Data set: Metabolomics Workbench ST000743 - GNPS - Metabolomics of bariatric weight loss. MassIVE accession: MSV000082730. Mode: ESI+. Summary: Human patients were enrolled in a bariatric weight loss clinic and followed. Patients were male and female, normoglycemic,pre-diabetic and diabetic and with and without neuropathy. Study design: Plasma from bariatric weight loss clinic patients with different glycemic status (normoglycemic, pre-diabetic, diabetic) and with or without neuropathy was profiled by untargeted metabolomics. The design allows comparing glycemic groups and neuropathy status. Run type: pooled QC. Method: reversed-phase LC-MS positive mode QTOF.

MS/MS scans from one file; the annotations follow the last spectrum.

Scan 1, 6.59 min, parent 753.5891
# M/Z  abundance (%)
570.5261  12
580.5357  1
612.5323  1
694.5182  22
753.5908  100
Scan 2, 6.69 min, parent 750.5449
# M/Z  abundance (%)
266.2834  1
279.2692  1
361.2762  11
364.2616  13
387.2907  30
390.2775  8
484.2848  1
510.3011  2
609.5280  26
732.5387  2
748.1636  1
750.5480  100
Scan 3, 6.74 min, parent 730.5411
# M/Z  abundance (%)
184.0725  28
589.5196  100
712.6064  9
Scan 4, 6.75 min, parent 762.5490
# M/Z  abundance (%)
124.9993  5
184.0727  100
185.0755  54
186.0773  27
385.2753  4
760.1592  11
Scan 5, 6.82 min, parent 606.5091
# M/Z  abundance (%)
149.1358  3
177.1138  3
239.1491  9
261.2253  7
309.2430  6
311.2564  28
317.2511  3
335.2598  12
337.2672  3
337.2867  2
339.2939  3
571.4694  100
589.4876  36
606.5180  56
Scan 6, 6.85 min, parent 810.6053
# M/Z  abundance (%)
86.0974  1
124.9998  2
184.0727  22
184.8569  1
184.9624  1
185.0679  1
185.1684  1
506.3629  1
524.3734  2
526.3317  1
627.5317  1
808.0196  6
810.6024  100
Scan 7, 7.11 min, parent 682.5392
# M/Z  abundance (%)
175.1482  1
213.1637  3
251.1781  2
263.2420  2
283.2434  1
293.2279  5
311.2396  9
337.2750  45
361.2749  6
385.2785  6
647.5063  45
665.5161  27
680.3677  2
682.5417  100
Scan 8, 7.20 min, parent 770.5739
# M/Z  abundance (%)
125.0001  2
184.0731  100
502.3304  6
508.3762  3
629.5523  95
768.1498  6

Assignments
1 (753.5891): [M+Na]+ of SM 36:1;O2, C41H83N2O6P.
Fragment ions: 753.5908 C41H83N2NaO6P+ (precursor); 694.5182 C38H74NNaO6P+ (C3H9N lost); 570.5261 C38H68NO2+ (C3H15NNaO4P lost)
2 (750.5449): Ion C43H77NO7P+, likely [M+H]+ of C43H76NO7P; structure open. Likely class: Glycerophospholipids.
Fragment ions: 750.5480 C43H77NO7P+ (precursor); 387.2907 C25H39O3+; 361.2762 C26H35N+•
3 (730.5411): Composition C40H77NO8P+; not identified further. Likely class: Glycerophospholipids.
Fragment ions: 589.5196 C38H69O4+ (C2H8NO4P lost); 184.0725 C5H15NO4P+
4 (762.5490): Lipid: PC O-36:7 (C44H76NO7P, [M+H]+).
Fragment ions: 184.0727 C5H15NO4P+; 124.9993 C2H6O4P+
5 (606.5091): Level 3: DG 16:1_18:3 | C37H64O5 | [M+NH4]+.
Fragment ions: 571.4694 C37H63O4+ (H2O + NH3 lost); 335.2598 C21H35O3+; 309.2430 C19H33O3+
6 (810.6053): phosphatidylcholine; PC 38:4; C46H84NO8P; [M+H]+.
Fragment ions: 810.6024 C46H85NO8P+ (precursor); 524.3734 C26H55NO7P+; 184.0727 C5H15NO4P+; 124.9998 C2H6O4P+; 86.0974 C5H12N+
7 (682.5392): Best ion formula, uncertain: C43H72NO5+.
Fragment ions: 682.5417 C43H72NO5+ (precursor); 665.5161 C43H69O5+ (NH3 lost); 647.5063 C43H67O4+ (H2O + NH3 lost); 361.2749 C23H37O3+; 337.2750 C21H37O3+; 293.2279 C22H29+; 251.1781 C19H23+; 213.1637 C16H21+
8 (770.5739): Composition C43H81NO8P+; not identified further.
Fragment ions: 629.5523 C41H73O4+ (C2H8NO4P lost); 502.3304 C26H49NO6P+; 184.0731 C5H15NO4P+
